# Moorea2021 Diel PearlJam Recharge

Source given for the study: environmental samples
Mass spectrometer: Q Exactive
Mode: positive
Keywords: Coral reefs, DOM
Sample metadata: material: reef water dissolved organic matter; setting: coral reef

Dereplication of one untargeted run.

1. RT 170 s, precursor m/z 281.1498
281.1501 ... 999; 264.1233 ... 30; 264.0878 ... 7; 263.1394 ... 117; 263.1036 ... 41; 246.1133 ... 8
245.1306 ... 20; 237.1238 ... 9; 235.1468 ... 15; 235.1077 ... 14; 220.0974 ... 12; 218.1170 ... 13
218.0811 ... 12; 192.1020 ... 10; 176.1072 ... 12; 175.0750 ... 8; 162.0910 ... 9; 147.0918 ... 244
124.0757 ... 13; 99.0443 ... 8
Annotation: Tentative composition C14H21N2O4+. Confidence 0.79.
Peak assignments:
281.1501: C14H21N2O4+ precursor
264.1233: C14H18NO4+ (loss of NH3)
263.1394: C14H19N2O3+ (loss of H2O)
235.1077: C12H15N2O3+ (loss of C2H6O)
220.0974: C12H14NO3+ (loss of C2H7NO)
218.1170: C13H16NO2+ (loss of CH5NO2)
218.0811: C12H12NO3+ (loss of C2H9NO)
192.1020: C11H14NO2+ (loss of C3H7NO2)
176.1072: C11H14NO+
147.0918: C9H11N2+
124.0757: C7H10NO+

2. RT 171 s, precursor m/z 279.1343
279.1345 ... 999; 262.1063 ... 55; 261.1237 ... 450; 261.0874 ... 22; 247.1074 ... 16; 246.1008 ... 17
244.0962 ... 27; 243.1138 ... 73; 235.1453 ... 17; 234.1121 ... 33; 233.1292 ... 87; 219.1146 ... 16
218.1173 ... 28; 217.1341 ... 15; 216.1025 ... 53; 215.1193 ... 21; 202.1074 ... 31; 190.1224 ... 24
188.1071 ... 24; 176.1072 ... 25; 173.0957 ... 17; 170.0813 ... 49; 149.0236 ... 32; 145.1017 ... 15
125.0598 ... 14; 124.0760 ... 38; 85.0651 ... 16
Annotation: The ion is C14H19N2O4+. Confidence 0.91.
Peak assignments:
279.1345: C14H19N2O4+ precursor
261.1237: C14H17N2O3+ (loss of H2O)
244.0962: C14H14NO3+ (loss of H2O + NH3)
243.1138: C14H15N2O2+ (loss of 2 H2O)
234.1121: C13H16NO3+ (loss of CH3NO)
233.1292: C13H17N2O2+ (loss of CH2O2)
218.1173: C13H16NO2+ (loss of CH3NO2)
216.1025: C13H14NO2+ (loss of CH5NO2)
202.1074: C9H16NO4+ (loss of C5H3N)
190.1224: C12H16NO+ (loss of C2H3NO3)
188.1071: C12H14NO+ (loss of C2H5NO3)
176.1072: C11H14NO+
170.0813: C8H12NO3+
149.0236: C8H5O3+
124.0760: C7H10NO+

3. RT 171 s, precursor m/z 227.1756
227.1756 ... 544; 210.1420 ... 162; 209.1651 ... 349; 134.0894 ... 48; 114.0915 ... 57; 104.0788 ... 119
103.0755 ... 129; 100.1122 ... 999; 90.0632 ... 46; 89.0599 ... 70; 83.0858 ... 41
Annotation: The ion is C12H23N2O2+. Confidence 0.99.
Peak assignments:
227.1756: C12H23N2O2+ precursor
209.1651: C12H21N2O+ (loss of H2O)
114.0915: C6H12NO+
103.0755: C5H11O2+
100.1122: C6H14N+
83.0858: C6H11+

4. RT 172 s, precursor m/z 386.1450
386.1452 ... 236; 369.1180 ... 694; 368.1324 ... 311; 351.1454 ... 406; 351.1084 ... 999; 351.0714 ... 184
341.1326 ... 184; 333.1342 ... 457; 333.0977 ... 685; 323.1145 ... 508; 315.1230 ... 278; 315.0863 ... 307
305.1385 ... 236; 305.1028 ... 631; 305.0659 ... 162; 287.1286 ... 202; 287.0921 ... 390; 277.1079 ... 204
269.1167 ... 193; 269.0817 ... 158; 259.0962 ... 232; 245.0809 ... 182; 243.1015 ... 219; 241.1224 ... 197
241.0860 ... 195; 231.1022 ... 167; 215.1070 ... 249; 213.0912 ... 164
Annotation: The ion is C17H24NO9+. Confidence 1.00.
Peak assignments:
386.1452: C17H24NO9+ precursor
369.1180: C17H21O9+ (loss of NH3)
351.1084: C17H19O8+ (loss of H2O + NH3)
333.0977: C17H17O7+ (loss of 2 H2O + NH3)
315.0863: C17H15O6+ (loss of H9NO3)
305.1028: C16H17O6+ (loss of CH7NO3)
305.0659: C15H13O7+ (loss of C2H11NO2)
287.0921: C16H15O5+ (loss of CH9NO4)
277.1079: C15H17O5+
269.0817: C16H13O4+
259.0962: C15H15O4+
245.0809: C14H13O4+
243.1015: C15H15O3+
241.1224: C16H17O2+
241.0860: C15H13O3+
231.1022: C14H15O3+
215.1070: C14H15O2+
213.0912: C14H13O2+

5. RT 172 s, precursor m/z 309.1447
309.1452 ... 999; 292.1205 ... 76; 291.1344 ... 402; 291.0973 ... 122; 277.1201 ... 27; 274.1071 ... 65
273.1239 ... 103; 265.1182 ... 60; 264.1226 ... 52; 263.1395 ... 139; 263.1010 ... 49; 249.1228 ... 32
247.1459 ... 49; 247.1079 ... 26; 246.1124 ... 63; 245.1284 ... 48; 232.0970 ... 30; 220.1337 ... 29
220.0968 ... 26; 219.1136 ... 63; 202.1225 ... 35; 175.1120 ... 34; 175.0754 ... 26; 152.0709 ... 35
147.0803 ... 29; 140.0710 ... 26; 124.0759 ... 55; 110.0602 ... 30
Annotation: The ion is C15H21N2O5+. Confidence 0.99.
Peak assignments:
309.1452: C15H21N2O5+ precursor
291.1344: C15H19N2O4+ (loss of H2O)
274.1071: C15H16NO4+ (loss of H2O + NH3)
273.1239: C15H17N2O3+ (loss of 2 H2O)
265.1182: C13H17N2O4+ (loss of C2H4O)
264.1226: C14H18NO4+ (loss of CH3NO)
263.1395: C14H19N2O3+ (loss of CH2O2)
249.1228: C13H17N2O3+ (loss of C2H4O2)
247.1079: C13H15N2O3+ (loss of C2H6O2)
246.1124: C14H16NO3+ (loss of CH5NO2)
245.1284: C14H17N2O2+ (loss of CH2O2 + H2O)
232.0970: C13H14NO3+ (loss of C2H7NO2)
220.1337: C13H18NO2+ (loss of C2H3NO3)
220.0968: C12H14NO3+ (loss of C3H7NO2)
219.1136: C12H15N2O2+ (loss of C3H6O3)
202.1225: C13H16NO+
175.1120: C12H15O+
175.0754: C11H11O2+
152.0709: C8H10NO2+
147.0803: C10H11O+
140.0710: C7H10NO2+
124.0759: C7H10NO+
110.0602: C6H8NO+

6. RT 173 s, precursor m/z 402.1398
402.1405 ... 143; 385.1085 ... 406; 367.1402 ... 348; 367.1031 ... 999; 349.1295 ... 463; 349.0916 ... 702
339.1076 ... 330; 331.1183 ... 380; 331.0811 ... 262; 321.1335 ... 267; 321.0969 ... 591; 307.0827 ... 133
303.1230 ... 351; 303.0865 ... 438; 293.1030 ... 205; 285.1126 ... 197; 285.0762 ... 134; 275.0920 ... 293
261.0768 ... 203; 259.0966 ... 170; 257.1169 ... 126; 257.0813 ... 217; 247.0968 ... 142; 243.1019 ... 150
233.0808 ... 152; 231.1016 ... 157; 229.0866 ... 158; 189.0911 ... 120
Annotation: Likely formula C17H20O10 ([M+NH4]+, ion C17H24NO10+). Confidence 0.95.
Peak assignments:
402.1405: C17H24NO10+ precursor
367.1031: C17H19O9+ (loss of H2O + NH3)
349.0916: C17H17O8+ (loss of 2 H2O + NH3)
339.1076: C16H19O8+ (loss of CH5NO2)
331.0811: C17H15O7+ (loss of H9NO3)
321.0969: C16H17O7+ (loss of CH7NO3)
303.0865: C16H15O6+ (loss of CH9NO4)
293.1030: C15H17O6+
285.0762: C16H13O5+
275.0920: C15H15O5+
261.0768: C14H13O5+
259.0966: C15H15O4+
257.1169: C16H17O3+
257.0813: C15H13O4+
247.0968: C14H15O4+
243.1019: C15H15O3+
233.0808: C13H13O4+
231.1016: C14H15O3+
229.0866: C14H13O3+
189.0911: C12H13O2+

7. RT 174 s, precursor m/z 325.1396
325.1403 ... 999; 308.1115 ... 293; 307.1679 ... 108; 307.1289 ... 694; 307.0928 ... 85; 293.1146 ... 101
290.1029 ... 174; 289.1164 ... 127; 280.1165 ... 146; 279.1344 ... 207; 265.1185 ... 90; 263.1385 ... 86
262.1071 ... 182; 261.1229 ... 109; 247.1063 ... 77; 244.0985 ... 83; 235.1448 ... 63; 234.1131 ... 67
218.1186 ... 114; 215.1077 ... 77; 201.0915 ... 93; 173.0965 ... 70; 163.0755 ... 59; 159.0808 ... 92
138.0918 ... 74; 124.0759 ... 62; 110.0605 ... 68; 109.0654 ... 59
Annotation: The ion is C15H21N2O6+. Confidence 0.99.
Peak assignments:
325.1403: C15H21N2O6+ precursor
307.1289: C15H19N2O5+ (loss of H2O)
290.1029: C15H16NO5+ (loss of H2O + NH3)
279.1344: C14H19N2O4+ (loss of CH2O2)
265.1185: C13H17N2O4+ (loss of C2H4O2)
263.1385: C14H19N2O3+ (loss of CH2O3)
262.1071: C14H16NO4+ (loss of CH5NO2)
261.1229: C14H17N2O3+ (loss of CH2O2 + H2O)
235.1448: C13H19N2O2+ (loss of C2H2O4)
234.1131: C13H16NO3+ (loss of C2H5NO3)
218.1186: C13H16NO2+
215.1077: C14H15O2+
201.0915: C13H13O2+
173.0965: C12H13O+
163.0755: C10H11O2+
159.0808: C11H11O+
138.0918: C8H12NO+
124.0759: C7H10NO+
110.0605: C6H8NO+
109.0654: C7H9O+

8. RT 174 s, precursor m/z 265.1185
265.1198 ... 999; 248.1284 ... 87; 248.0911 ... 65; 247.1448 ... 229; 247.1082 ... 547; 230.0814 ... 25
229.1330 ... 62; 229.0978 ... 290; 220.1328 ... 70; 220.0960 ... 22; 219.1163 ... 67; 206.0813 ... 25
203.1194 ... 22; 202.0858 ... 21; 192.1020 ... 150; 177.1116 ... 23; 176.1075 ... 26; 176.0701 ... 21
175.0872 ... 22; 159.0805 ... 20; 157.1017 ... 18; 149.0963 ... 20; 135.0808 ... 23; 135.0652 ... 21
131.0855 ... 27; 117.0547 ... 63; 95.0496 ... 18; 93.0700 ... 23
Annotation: The ion is C13H17N2O4+. Confidence 1.00.
Peak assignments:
265.1198: C13H17N2O4+ precursor
248.0911: C13H14NO4+ (loss of NH3)
247.1082: C13H15N2O3+ (loss of H2O)
230.0814: C13H12NO3+ (loss of H2O + NH3)
229.0978: C13H13N2O2+ (loss of 2 H2O)
206.0813: C11H12NO3+ (loss of C2H5NO)
192.1020: C11H14NO2+ (loss of C2H3NO2)
176.1075: C11H14NO+ (loss of C2H3NO3)
175.0872: C10H11N2O+ (loss of C3H6O3)
135.0808: C9H11O+
131.0855: C10H11+
117.0547: C5H9O3+
93.0700: C7H9+

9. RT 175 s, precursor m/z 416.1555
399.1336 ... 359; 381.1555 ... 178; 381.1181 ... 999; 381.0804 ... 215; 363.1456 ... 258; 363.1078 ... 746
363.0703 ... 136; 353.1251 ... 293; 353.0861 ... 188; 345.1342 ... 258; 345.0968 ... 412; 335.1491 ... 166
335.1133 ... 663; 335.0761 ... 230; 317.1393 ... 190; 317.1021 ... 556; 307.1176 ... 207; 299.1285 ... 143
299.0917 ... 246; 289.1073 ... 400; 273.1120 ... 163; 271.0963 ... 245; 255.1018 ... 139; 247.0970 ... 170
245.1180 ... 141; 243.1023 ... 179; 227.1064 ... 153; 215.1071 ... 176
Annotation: Likely formula C18H22O10 ([M+NH4]+, ion C18H26NO10+). Confidence 0.97.
Peak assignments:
381.1181: C18H21O9+ (loss of H2O + NH3)
363.1078: C18H19O8+ (loss of 2 H2O + NH3)
353.0861: C16H17O9+ (loss of C2H9NO)
345.0968: C18H17O7+ (loss of H9NO3)
335.1133: C17H19O7+ (loss of CH7NO3)
335.0761: C16H15O8+ (loss of C2H11NO2)
317.1021: C17H17O6+ (loss of CH9NO4)
307.1176: C16H19O6+
299.0917: C17H15O5+
289.1073: C16H17O5+
273.1120: C16H17O4+
271.0963: C16H15O4+
255.1018: C16H15O3+
247.0970: C14H15O4+
245.1180: C15H17O3+
243.1023: C15H15O3+
227.1064: C15H15O2+
215.1071: C14H15O2+

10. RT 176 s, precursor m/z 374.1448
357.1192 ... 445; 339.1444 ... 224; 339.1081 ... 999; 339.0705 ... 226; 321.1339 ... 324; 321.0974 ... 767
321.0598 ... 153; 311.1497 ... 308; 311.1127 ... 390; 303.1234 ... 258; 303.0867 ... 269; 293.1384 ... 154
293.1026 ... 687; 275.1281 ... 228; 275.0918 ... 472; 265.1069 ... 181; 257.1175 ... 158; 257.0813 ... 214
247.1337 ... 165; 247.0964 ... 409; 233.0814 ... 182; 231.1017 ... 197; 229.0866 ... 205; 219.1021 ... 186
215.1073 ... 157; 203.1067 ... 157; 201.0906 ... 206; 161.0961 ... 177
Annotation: Likely formula C16H20O9 ([M+NH4]+, ion C16H24NO9+). Confidence 0.97.
Peak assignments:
357.1192: C16H21O9+ (loss of NH3)
339.1081: C16H19O8+ (loss of H2O + NH3)
321.0974: C16H17O7+ (loss of 2 H2O + NH3)
311.1127: C15H19O7+ (loss of CH5NO2)
303.0867: C16H15O6+ (loss of H9NO3)
293.1026: C15H17O6+ (loss of CH7NO3)
275.0918: C15H15O5+ (loss of CH9NO4)
265.1069: C14H17O5+
257.0813: C15H13O4+
247.1337: C15H19O3+
247.0964: C14H15O4+
233.0814: C13H13O4+
231.1017: C14H15O3+
229.0866: C14H13O3+
219.1021: C13H15O3+
215.1073: C14H15O2+
203.1067: C13H15O2+
201.0906: C13H13O2+
161.0961: C11H13O+

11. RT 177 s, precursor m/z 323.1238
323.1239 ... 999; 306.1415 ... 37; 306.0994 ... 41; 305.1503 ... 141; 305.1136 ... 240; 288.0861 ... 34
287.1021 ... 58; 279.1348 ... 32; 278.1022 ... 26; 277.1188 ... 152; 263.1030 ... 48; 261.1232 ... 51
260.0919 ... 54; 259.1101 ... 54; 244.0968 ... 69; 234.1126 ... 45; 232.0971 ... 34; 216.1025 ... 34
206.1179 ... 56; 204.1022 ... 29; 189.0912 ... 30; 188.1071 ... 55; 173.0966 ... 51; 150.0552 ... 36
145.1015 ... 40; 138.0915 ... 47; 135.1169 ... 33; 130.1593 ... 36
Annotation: The ion is C15H19N2O6+. Confidence 0.94.
Peak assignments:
323.1239: C15H19N2O6+ precursor
305.1136: C15H17N2O5+ (loss of H2O)
288.0861: C15H14NO5+ (loss of H2O + NH3)
287.1021: C15H15N2O4+ (loss of 2 H2O)
279.1348: C14H19N2O4+ (loss of CO2)
278.1022: C14H16NO5+ (loss of CH3NO)
277.1188: C14H17N2O4+ (loss of CH2O2)
263.1030: C13H15N2O4+ (loss of C2H4O2)
261.1232: C14H17N2O3+ (loss of CH2O3)
260.0919: C14H14NO4+ (loss of CH5NO2)
244.0968: C14H14NO3+ (loss of CH5NO3)
234.1126: C13H16NO3+ (loss of C2H3NO3)
232.0971: C13H14NO3+ (loss of C2H5NO3)
216.1025: C13H14NO2+
206.1179: C12H16NO2+
204.1022: C12H14NO2+
189.0912: C12H13O2+
188.1071: C12H14NO+
173.0966: C12H13O+
150.0552: C8H8NO2+
145.1015: C11H13+
138.0915: C8H12NO+
135.1169: C10H15+

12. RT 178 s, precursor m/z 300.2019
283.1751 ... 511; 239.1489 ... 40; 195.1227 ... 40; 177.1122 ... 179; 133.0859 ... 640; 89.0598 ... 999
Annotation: [M+NH4]+ of C12H26O7: Hexaethylene glycol, OCCOCCOCCOCCOCCOCCO. Likely class: Organooxygen compounds. Confidence 0.95.
Chance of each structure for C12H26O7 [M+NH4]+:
Hexaethylene glycol, OCCOCCOCCOCCOCCOCCO: 0.95
none of these: 0.05
Peak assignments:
283.1751: C12H27O7+ (loss of NH3)
239.1489: C10H23O6+ (piece *OCCOCCOCCOCCOCCO)
195.1227: C8H19O5+ (piece *OCCOCCOCCOCCO)
133.0859: C6H13O3+ (piece *CCOCCOCCO)
89.0598: C4H9O2+ (piece *CCOCCO)
